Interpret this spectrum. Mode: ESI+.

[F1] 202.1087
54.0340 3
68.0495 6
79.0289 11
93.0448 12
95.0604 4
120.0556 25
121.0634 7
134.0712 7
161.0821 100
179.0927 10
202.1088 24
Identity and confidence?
Ion formula C10H12N5+; adduct and structure open. tR 9.2 min.
Peak assignments: 202.1088: precursor | 161.0821: C8H9N4+ (C2H3N lost) | 134.0712: C7H8N3+ (C3H4N2 lost) | 120.0556: C6H6N3+ (C4H6N2 lost) | 95.0604: C5H7N2+ | 93.0448: C5H5N2+ | 79.0289: C4H3N2+ | 68.0495: C4H6N+

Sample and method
Species: Mus musculus
Acquired on: Q Exactive
Title: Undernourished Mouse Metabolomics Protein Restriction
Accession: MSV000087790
